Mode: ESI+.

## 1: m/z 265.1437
strong (>30%): 191.1068 [C12H15O2+ loss of C3H6O2] 205.1226 [C13H17O2+ loss of C2H4O2] 247.1331 [C15H19O3+ loss of H2O] 265.1436 [C15H21O4+ (precursor)]
medium (5-30%): 93.0700 [C7H9+ loss of C8H12O4] 95.0857 [C7H11+ loss of C8H10O4] 107.0856 [C8H11+ loss of C7H10O4] 109.1013 [C8H13+ loss of C7H8O4] 119.0857 [C9H11+ loss of C6H10O4] 121.0650 [C8H9O+ loss of C7H12O3] 121.1012 131.0856 [C10H11+ loss of C5H10O4] 135.0805 [C9H11O+ loss of C6H10O3] 139.0757 [C8H11O2+ loss of C7H10O2] 145.1013 149.0965 [C10H13O+ loss of C5H8O3] 159.1171 [C12H15+ loss of C3H6O4] 161.0965 [C11H13O+ loss of C4H8O3] 163.1119 [C11H15O+ loss of C4H6O3] 173.0964 [C12H13O+ loss of C3H8O3] 177.1275 [C12H17O+ loss of C3H4O3] 181.0860 [C10H13O3+ loss of C5H8O] 187.1120 [C13H15O+ loss of C2H6O3] 201.1275 [C14H17O+ loss of CH2O2 + H2O] 219.1381 [C14H19O2+ loss of CH2O2] 229.1230 [C15H17O2+ loss of 2 H2O] 233.1176 [C14H17O3+ loss of CH4O] 247.1695
Assignment: The ion is C15H21O4+. RT = 455 s

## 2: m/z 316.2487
strong (>30%): 85.0286 [C4H5O2+] 316.2490 [C17H34NO4+ (precursor)]
medium (5-30%): 95.0857 [C7H11+] 113.0598 [C6H9O2+] 155.1069 [C9H15O2+ loss of C8H19NO2] 203.1434 [C14H19O+ loss of C3H15NO3] 221.1175 249.1126 249.1491 257.1750 [C14H25O4+ loss of C3H9N] 267.1233 267.1596 281.1391
weak (<5%): 97.0648 [C6H9O+] 107.0857 113.0962 [C7H13O+] 121.1014 137.0963 155.1431 [C10H19O+ loss of C7H15NO3] 161.0962 165.0914 189.0913 207.1017 221.1533 231.1380 239.1282 281.1754 299.1500
Assignment: acylcarnitine; CAR 10:0; C17H33NO4; [M+H]+. Branching and the place of the chain on the backbone are not determined. RT = 455 s

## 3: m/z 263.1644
strong (>30%): 263.1644 [C16H23O3+ (precursor)]
medium (5-30%): 81.0702 [C6H9+ loss of C10H14O3] 93.0700 [C7H9+ loss of C9H14O3] 107.0857 [C8H11+ loss of C8H12O3] 109.0650 [C7H9O+ loss of C9H14O2] 109.1013 [C8H13+ loss of C8H10O3] 119.0858 [C9H11+ loss of C7H12O3] 133.1014 135.0806 [C9H11O+ loss of C7H12O2] 137.0963 [C9H13O+ loss of C7H10O2] 145.1014 147.0806 [C10H11O+ loss of C6H12O2] 149.0964 [C10H13O+ loss of C6H10O2] 153.0548 [C8H9O3+ loss of C8H14] 157.1014 [C12H13+ loss of C4H10O3] 161.0964 [C11H13O+ loss of C5H10O2] 179.1069 [C11H15O2+ loss of C5H8O] 185.1327 [C14H17+ loss of C2H6O3] 189.0912 [C12H13O2+ loss of C4H10O] 203.1070 [C13H15O2+ loss of C3H8O] 203.1432 [C14H19O+ loss of C2H4O2] 207.1019 [C12H15O3+ loss of C4H8] 217.1230 [C14H17O2+ loss of C2H6O] 217.1589 [C15H21O+ loss of CH2O2] 227.1433 [C16H19O+ loss of 2 H2O] 245.1173 245.1538 [C16H21O2+ loss of H2O]
weak (<5%): 105.0700 [C8H9+ loss of C8H14O3]
Assignment: The ion is C16H23O3+. RT = 456 s

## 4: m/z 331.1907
strong (>30%): 135.0805 [C9H11O+ loss of C11H16O3] 313.1803 [C20H25O3+ loss of H2O] 331.1924 [C20H27O4+ (precursor)]
medium (5-30%): 93.0700 [C7H9+] 95.0856 [C7H11+] 107.0857 [C8H11+] 109.0649 [C7H9O+] 119.0857 [C9H11+] 121.1013 133.1014 136.0841 145.1013 149.0962 [C10H13O+ loss of C10H14O3] 157.1015 [C12H13+ loss of C8H14O4] 173.0962 [C12H13O+ loss of C8H14O3] 177.0910 [C11H13O2+ loss of C9H14O2] 187.1118 [C13H15O+ loss of C7H12O3] 211.1122 [C15H15O+ loss of C5H12O3] 225.1279 [C16H17O+ loss of C4H10O3] 229.1211 261.1238 271.1700 [C18H23O2+ loss of C2H4O2] 285.1490 [C18H21O3+ loss of C2H6O] 285.1848 [C19H25O2+ loss of CH2O2] 295.1695 [C20H23O2+ loss of 2 H2O] 299.1378 303.1702 313.1437
Assignment: The ion is C20H27O4+. RT = 456 s

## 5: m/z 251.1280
strong (>30%): 145.1013 149.0963 [C10H13O+ loss of C4H6O3] 173.0963 [C12H13O+ loss of C2H6O3] 191.1068 [C12H15O2+ loss of C2H4O2] 193.0861 [C11H13O3+ loss of C3H6O] 209.1174 [C12H17O3+ loss of C2H2O] 233.1175 [C14H17O3+ loss of H2O] 233.1538 251.1279 [C14H19O4+ (precursor)]
medium (5-30%): 83.0493 [C5H7O+ loss of C9H12O3] 93.0700 [C7H9+ loss of C7H10O4] 99.0442 [C5H7O2+ loss of C9H12O2] 105.0700 [C8H9+ loss of C6H10O4] 107.0856 [C8H11+ loss of C6H8O4] 109.0649 [C7H9O+ loss of C7H10O3] 119.0857 [C9H11+ loss of C5H8O4] 121.1013 125.0235 [C6H5O3+ loss of C8H14O] 131.0857 [C10H11+ loss of C4H8O4] 133.1014 135.0806 [C9H11O+ loss of C5H8O3] 147.1170 [C11H15+ loss of C3H4O4] 163.1119 [C11H15O+ loss of C3H4O3] 175.1118 [C12H15O+ loss of C2H4O3] 177.0914 [C11H13O2+ loss of C3H6O2] 201.0910 [C13H13O2+ loss of CH6O2] 205.1226 [C13H17O2+ loss of CH2O2] 219.1017 [C13H15O3+ loss of CH4O]
Assignment: The ion is C14H19O4+. RT = 458 s

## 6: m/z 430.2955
strong (>30%): 96.0809 [C6H10N+] 112.0758 [C6H10NO+] 430.2959 [C26H40NO4+ (precursor)]
medium (5-30%): 79.0545 [C6H7+] 81.0338 [C5H5O+] 81.0575 81.0702 [C6H9+] 91.0544 [C7H7+] 93.0700 [C7H9+] 94.0653 [C6H8N+] 95.0493 [C6H7O+] 95.0857 [C7H11+] 105.0701 [C8H9+] 107.0856 [C8H11+] 109.0649 [C7H9O+] 109.1013 [C8H13+] 119.0857 [C9H11+] 121.0649 [C8H9O+] 121.1013 123.0806 [C8H11O+] 124.0759 [C7H10NO+] 126.0915 [C7H12NO+] 133.1013 135.0806 [C9H11O+] 145.1014 147.1169 [C11H15+] 159.1171 [C12H15+] 412.2865
Assignment: The ion is C26H40NO4+. RT = 459 s

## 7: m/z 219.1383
strong (>30%): 145.1014 173.1328 [C13H17+ loss of CH2O2] 219.1383 [C14H19O2+ (precursor)]
medium (5-30%): 105.0701 [C8H9+ loss of C6H10O2] 119.0857 [C9H11+ loss of C5H8O2] 131.0857 [C10H11+ loss of C4H8O2] 133.1013 149.0600 [C9H9O2+ loss of C5H10] 159.0806 [C11H11O+ loss of C3H8O] 159.1171 [C12H15+ loss of C2H4O2] 177.1276 [C12H17O+ loss of C2H2O] 191.1433 [C13H19O+ loss of CO] 201.0912 201.1277 [C14H17O+ loss of H2O]
weak (<5%): 91.0544 93.0701 107.0856 [C8H11+ loss of C6H8O2] 117.0700 121.1012 135.0806 143.0858 147.1170 158.1093 161.0963 163.0756 [C10H11O2+ loss of C4H8] 173.0983 177.0914 [C11H13O2+ loss of C3H6] 191.1073
Assignment: The ion is C14H19O2+. RT = 462 s

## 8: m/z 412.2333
strong (>30%): 95.0492 [C6H7O+] 107.0856 [C8H11+] 145.0861 161.0964 [C11H13O+] 179.1068 [C11H15O2+] 229.1232 257.1541 285.1487 [C18H21O3+ loss of C3H13NO4] 299.1648 [C19H23O3+ loss of C2H11NO4] 303.1595 [C18H23O4+ loss of C3H11NO3] 317.1385 [C18H21O5+ loss of C3H13NO2] 317.1754 [C19H25O4+ loss of C2H9NO3] 327.1596 [C20H23O4+ loss of CH11NO3] 331.1541 [C19H23O5+ loss of C2H11NO2] 331.1911 [C20H27O4+ loss of CH7NO3] 335.1488 [C18H23O6+ loss of C3H11NO] 335.1859 [C19H27O5+ loss of C2H7NO2] 345.1328 345.1704 [C20H25O5+ loss of CH9NO2] 349.1644 [C19H25O6+ loss of C2H9NO] 349.2020 [C20H29O5+ loss of CH5NO2] 359.1855 [C21H27O5+ loss of 2 H2O + NH3] 363.1435 363.1818 [C20H27O6+ loss of CH7NO] 377.1580 377.1970 [C21H29O6+ loss of H2O + NH3] 395.1680 395.2085
Assignment: Likely formula C21H30O7 ([M+NH4]+, ion C21H34NO7+). RT = 463 s

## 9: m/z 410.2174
strong (>30%): 269.1535 [C18H21O2+ loss of C3H11NO5] 315.1592 [C19H23O4+ loss of C2H9NO3] 329.1750 [C20H25O4+ loss of CH7NO3] 333.1698 [C19H25O5+ loss of C2H7NO2] 343.1542 [C20H23O5+ loss of CH9NO2] 347.1854 [C20H27O5+ loss of CH5NO2] 357.1693 [C21H25O5+ loss of 2 H2O + NH3] 361.1649 [C20H25O6+ loss of CH7NO] 375.1803 [C21H27O6+ loss of H2O + NH3] 393.1913 [C21H29O7+ loss of NH3]
medium (5-30%): 95.0857 [C7H11+] 107.0857 [C8H11+] 121.1014 133.1012 157.1012 [C12H13+] 161.0964 [C11H13O+] 171.1166 [C13H15+] 255.1389 273.1485 [C17H21O3+ loss of C4H11NO4] 283.1330 [C18H19O3+ loss of C3H13NO4] 287.1644 [C18H23O3+ loss of C3H9NO4] 297.1488 [C19H21O3+ loss of C2H11NO4] 301.1434 [C18H21O4+ loss of C3H11NO3] 325.1436 [C20H21O4+ loss of CH11NO3] 357.2070 375.1417 375.2187 393.1514
Assignment: Likely formula C21H28O7 ([M+NH4]+, ion C21H32NO7+). RT = 463 s

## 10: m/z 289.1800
strong (>30%): 107.0857 [C8H11+ loss of C10H14O3] 289.1801 [C18H25O3+ (precursor)]
medium (5-30%): 85.0650 [C5H9O+] 93.0700 [C7H9+ loss of C11H16O3] 99.0441 [C5H7O2+ loss of C13H18O] 105.0700 [C8H9+ loss of C10H16O3] 109.0649 [C7H9O+ loss of C11H16O2] 111.0806 [C7H11O+ loss of C11H14O2] 119.0857 [C9H11+ loss of C9H14O3] 121.1013 133.1013 135.0806 [C9H11O+ loss of C9H14O2] 145.1015 147.0806 [C10H11O+ loss of C8H14O2] 149.0964 [C10H13O+ loss of C8H12O2] 151.0756 [C9H11O2+ loss of C9H14O] 161.0963 [C11H13O+ loss of C7H12O2] 171.1169 [C13H15+ loss of C5H10O3] 173.0963 [C12H13O+ loss of C6H12O2] 187.1120 [C13H15O+ loss of C5H10O2] 189.1277 [C13H17O+ loss of C5H8O2] 201.1276 [C14H17O+ loss of C4H8O2] 213.1276 [C15H17O+ loss of C3H8O2] 229.1223 [C15H17O2+ loss of C3H8O] 229.1589 [C16H21O+ loss of C2H4O2] 231.1384 [C15H19O2+ loss of C3H6O] 271.1335 271.1696 [C18H23O2+ loss of H2O]
Assignment: The ion is C18H25O3+. RT = 464 s

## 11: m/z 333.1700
strong (>30%): 111.0442 [C6H7O2+] 315.1590 [C19H23O4+ loss of H2O] 333.1696 [C19H25O5+ (precursor)]
medium (5-30%): 83.0493 [C5H7O+] 93.0700 [C7H9+] 95.0857 [C7H11+] 105.0701 [C8H9+] 107.0856 [C8H11+] 109.0649 [C7H9O+] 109.1013 [C8H13+] 119.0857 [C9H11+] 131.0857 [C10H11+] 133.1012 145.1013 157.1013 [C12H13+ loss of C7H12O5] 159.1169 [C12H15+ loss of C7H10O5] 161.0960 [C11H13O+ loss of C8H12O4] 171.1170 [C13H15+ loss of C6H10O5] 185.1327 [C14H17+ loss of C5H8O5] 199.1120 [C14H15O+ loss of C5H10O4] 213.1280 [C15H17O+ loss of C4H8O4] 227.1433 [C16H19O+ loss of C3H6O4] 255.1382 [C17H19O2+ loss of C2H6O3] 269.1537 [C18H21O2+ loss of CH2O2 + H2O] 273.1491 [C17H21O3+ loss of C2H4O2] 287.1642 [C18H23O3+ loss of CH2O2] 297.1486 [C19H21O3+ loss of 2 H2O] 315.1956
Assignment: The ion is C19H25O5+. RT = 464 s

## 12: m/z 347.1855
strong (>30%): 193.0861 [C11H13O3+ loss of C9H14O2] 329.1750 [C20H25O4+ loss of H2O] 347.1850 [C20H27O5+ (precursor)]
medium (5-30%): 81.0701 [C6H9+] 83.0494 [C5H7O+] 93.0700 [C7H9+] 95.0857 [C7H11+] 107.0856 [C8H11+] 109.0649 [C7H9O+] 119.0857 [C9H11+] 131.0855 [C10H11+] 133.1015 135.0806 [C9H11O+] 145.1011 147.0806 [C10H11O+] 149.0962 [C10H13O+ loss of C10H14O4] 157.1013 [C12H13+ loss of C8H14O5] 161.0960 [C11H13O+ loss of C9H14O4] 171.1168 [C13H15+ loss of C7H12O5] 187.1120 [C13H15O+ loss of C7H12O4] 195.1015 [C11H15O3+ loss of C9H12O2] 241.1224 [C16H17O2+ loss of C4H10O3] 269.1537 [C18H21O2+ loss of C2H6O3] 283.1696 [C19H23O2+ loss of CH2O2 + H2O] 287.1642 [C18H23O3+ loss of C2H4O2] 301.1799 [C19H25O3+ loss of CH2O2] 311.1645 [C20H23O3+ loss of 2 H2O] 315.1602 [C19H23O4+ loss of CH4O]
Assignment: The ion is C20H27O5+. Co-elutes with scan 9, which gives this ion as a fragment: possibly formed in the source. RT = 465 s

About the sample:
Source given for the study: Ocean Environmental Samples
MS platform: Q Exactive
Study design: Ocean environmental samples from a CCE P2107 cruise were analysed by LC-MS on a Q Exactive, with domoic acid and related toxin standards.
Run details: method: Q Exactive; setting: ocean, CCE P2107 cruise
Dataset: 220420 CCEP2107JA EnvMetabOrbi
Accession: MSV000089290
